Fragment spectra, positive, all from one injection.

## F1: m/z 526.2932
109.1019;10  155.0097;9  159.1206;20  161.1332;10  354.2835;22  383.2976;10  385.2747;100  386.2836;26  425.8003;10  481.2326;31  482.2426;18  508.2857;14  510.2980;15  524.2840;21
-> LPE 22:6, C27H44NO7P, [M+H]+; lysophosphatidylethanolamine by its class-specific fragments. Observed at 4.2 min.
Peaks: m/z 109.1019 C8H13+; m/z 155.0097 C3H8O5P+; m/z 161.1332 C12H17+; m/z 383.2976 C26H39O2+ (CH6NO5P lost); m/z 385.2747 C25H37O3+ (C2H8NO4P lost); m/z 386.2836 C21H41NO3P+ (C6H4O4 lost); m/z 481.2326 C25H38O7P+ (C2H7N lost); m/z 508.2857 C27H43NO6P+ (H2O lost)

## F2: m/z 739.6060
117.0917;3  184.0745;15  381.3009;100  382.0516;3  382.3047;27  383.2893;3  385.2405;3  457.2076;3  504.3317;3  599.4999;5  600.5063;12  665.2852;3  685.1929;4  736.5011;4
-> The ion is C42H84NaO8+. (p = 0.96). Observed at 5.6 min.

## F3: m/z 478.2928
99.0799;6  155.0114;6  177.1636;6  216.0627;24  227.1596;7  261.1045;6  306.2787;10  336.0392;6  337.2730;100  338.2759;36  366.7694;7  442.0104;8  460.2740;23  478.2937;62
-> lysophosphatidylethanolamine; LPE 18:2; C23H44NO7P; [M+H]+. The chain is known only by its carbons and double bonds. Observed at 4.2 min.
Peaks: m/z 99.0799 C6H11O+; m/z 177.1636 C13H21+; m/z 216.0627 C5H15NO6P+; m/z 306.2787 C20H36NO+ (C3H9O6P lost); m/z 337.2730 C21H37O3+ (C2H8NO4P lost); m/z 478.2937 precursor

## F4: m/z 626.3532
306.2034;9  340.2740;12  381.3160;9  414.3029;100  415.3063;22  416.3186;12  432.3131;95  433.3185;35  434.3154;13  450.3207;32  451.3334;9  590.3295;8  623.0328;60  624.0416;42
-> Likely formula C32H51NO11 ([M+H]+, ion C32H52NO11+). Likely class: Steroids and steroid derivatives. (p = 0.94). Observed at 3.5 min.
Peaks: m/z 381.3160 C27H41O+; m/z 414.3029 C26H40NO3+; m/z 416.3186 C26H42NO3+; m/z 432.3131 C26H42NO4+ (C6H10O7 lost); m/z 450.3207 C26H44NO5+ (C6H8O6 lost); m/z 590.3295 C32H48NO9+ (2 H2O lost)
Chance of each structure for C32H51NO11 [M+H]+: 0.24 Glycochenodeoxycholic acid 3-glucuronide, CC(CCC(=O)NCC(=O)O)C1CCC2C3C(O)CC4CC(OC5OC(C(=O)O)C(O)C(O)C5O)CCC4(C)C3CCC12C; 0.05 CC(CCC(=O)NCC(=O)O)C1CCC2C3CCC4CC(OC5OC(C(=O)O)C(O)C(O)C5O)CCC4(C)C3CC(O)C12C (in silico); 0.71 other

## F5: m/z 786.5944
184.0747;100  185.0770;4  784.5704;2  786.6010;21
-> The ion is C44H85NO8P+. (p = 0.90). Observed at 5.1 min.

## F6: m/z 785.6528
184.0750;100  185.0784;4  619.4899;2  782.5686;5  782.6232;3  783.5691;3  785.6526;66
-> [M+H]+ of SM 40:2;O2, C45H89N2O6P (rule-based lipid annotation). Only the total of carbons and double bonds is known. Observed at 6.0 min.

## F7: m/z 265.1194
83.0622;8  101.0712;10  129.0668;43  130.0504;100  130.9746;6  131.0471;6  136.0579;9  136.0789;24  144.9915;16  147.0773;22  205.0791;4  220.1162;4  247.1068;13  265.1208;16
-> Tentative: Phenylacetylglutamine (C13H16N2O4, [M+H]+), NC(=O)CCC(NC(=O)Cc1ccccc1)C(=O)O, or a close isomer. Belongs to Organic acids and derivatives / Carboxylic acids and derivatives. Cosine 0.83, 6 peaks. Observed at 2.2 min.
Peaks: m/z 101.0712 C4H9N2O+ (C9H8O3 lost); m/z 129.0668 C5H9N2O2+ (C8H8O2 lost); m/z 130.0504 C5H8NO3+ (C8H9NO lost); m/z 147.0773 C5H11N2O3+ (C8H6O lost); m/z 247.1068 C13H15N2O3+ (H2O lost); m/z 265.1208 precursor

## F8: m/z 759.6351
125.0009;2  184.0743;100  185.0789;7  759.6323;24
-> Lipid: SM 38:1;O2 (C43H87N2O6P, [M+H]+). Only the total of carbons and double bonds is known. Observed at 5.5 min.

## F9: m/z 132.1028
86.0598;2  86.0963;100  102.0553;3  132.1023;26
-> Likely formula C6H13NO2 ([M+H]+, ion C6H14NO2+). (p = 0.99). Observed at 0.4 min.
Peaks: m/z 86.0963 C5H12N+ (CH2O2 lost); m/z 132.1023 precursor
Chance of each structure for C6H13NO2 [M+H]+: 0.25 Leucine, CC(C)CC(N)C(=O)O; 0.06 Isoleucine, CCC(C)C(N)C(=O)O; 0.69 other

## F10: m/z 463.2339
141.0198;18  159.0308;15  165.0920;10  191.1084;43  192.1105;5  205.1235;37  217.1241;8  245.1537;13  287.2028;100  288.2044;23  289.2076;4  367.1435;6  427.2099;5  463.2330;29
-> The ion is C25H35O8+. (p = 0.97). Observed at 3.8 min.
Peaks: m/z 141.0198 C6H5O4+; m/z 165.0920 C10H13O2+; m/z 191.1084 C12H15O2+; m/z 205.1235 C13H17O2+; m/z 217.1241 C14H17O2+; m/z 245.1537 C16H21O2+; m/z 287.2028 C19H27O2+ (C6H8O6 lost); m/z 427.2099 C25H31O6+ (2 H2O lost); m/z 463.2330 precursor

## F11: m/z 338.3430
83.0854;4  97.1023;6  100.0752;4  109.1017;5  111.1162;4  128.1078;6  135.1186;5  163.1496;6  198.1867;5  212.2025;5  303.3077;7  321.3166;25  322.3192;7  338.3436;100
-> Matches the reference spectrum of FA 22:1 amide: C22H43NO, ion [M+H]+. The chain is known only by its carbons and double bonds. Observed at 5.9 min.
Peaks: m/z 83.0854 C6H11+; m/z 97.1023 C7H13+; m/z 100.0752 C5H10NO+; m/z 109.1017 C8H13+; m/z 111.1162 C8H15+; m/z 128.1078 C7H14NO+; m/z 135.1186 C10H15+; m/z 163.1496 C12H19+ (C10H25NO lost); m/z 198.1867 C12H24NO+ (C10H20 lost); m/z 212.2025 C13H26NO+ (C9H18 lost); m/z 303.3077 C22H39+ (H2O + NH3 lost); m/z 321.3166 C22H41O+ (NH3 lost); m/z 338.3436 precursor

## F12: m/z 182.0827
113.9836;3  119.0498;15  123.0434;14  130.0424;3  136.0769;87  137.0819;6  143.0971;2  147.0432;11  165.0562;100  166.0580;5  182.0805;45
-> Putatively Tyrosine (C9H11NO3, [M+H]+): NC(Cc1ccc(O)cc1)C(=O)O. Class: Organic acids and derivatives / Carboxylic acids and derivatives. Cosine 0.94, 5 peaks. Observed at 0.4 min.
Peaks: m/z 119.0498 C8H7O+ (CH5NO2 lost); m/z 123.0434 C7H7O2+ (C2H5NO lost); m/z 136.0769 C8H10NO+ (CH2O2 lost); m/z 147.0432 C9H7O2+ (H2O + NH3 lost); m/z 165.0562 C9H9O3+ (NH3 lost); m/z 182.0805 precursor

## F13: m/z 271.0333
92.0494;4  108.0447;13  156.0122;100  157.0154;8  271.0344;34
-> [M+H]+ of sulfamethizole (C9H10N4O2S2); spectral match. Cc1nnc(NS(=O)(=O)c2ccc(N)cc2)s1 Stereochemistry is not determined. Observed at 2.5 min.
Peaks: m/z 92.0494 C6H6N+ (*c1ccc(N)cc1); m/z 108.0447 C6H6NO+ (C3H5N3OS2 lost); m/z 156.0122 C6H6NO2S+ (*S(=O)(=O)c1ccc(N)cc1); m/z 271.0344 precursor

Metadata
Source: Homo sapiens
Mass spectrometer: maXis
Preparation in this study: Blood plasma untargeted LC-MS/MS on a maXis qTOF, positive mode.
Method: LC-MS/MS positive mode maXis
Material: blood plasma
Time: 000 min after dosing
Treatment: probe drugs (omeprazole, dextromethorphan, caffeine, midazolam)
Clinical group: before antibiotics
Data set: INN - Drug Metabolism Blood
Tags: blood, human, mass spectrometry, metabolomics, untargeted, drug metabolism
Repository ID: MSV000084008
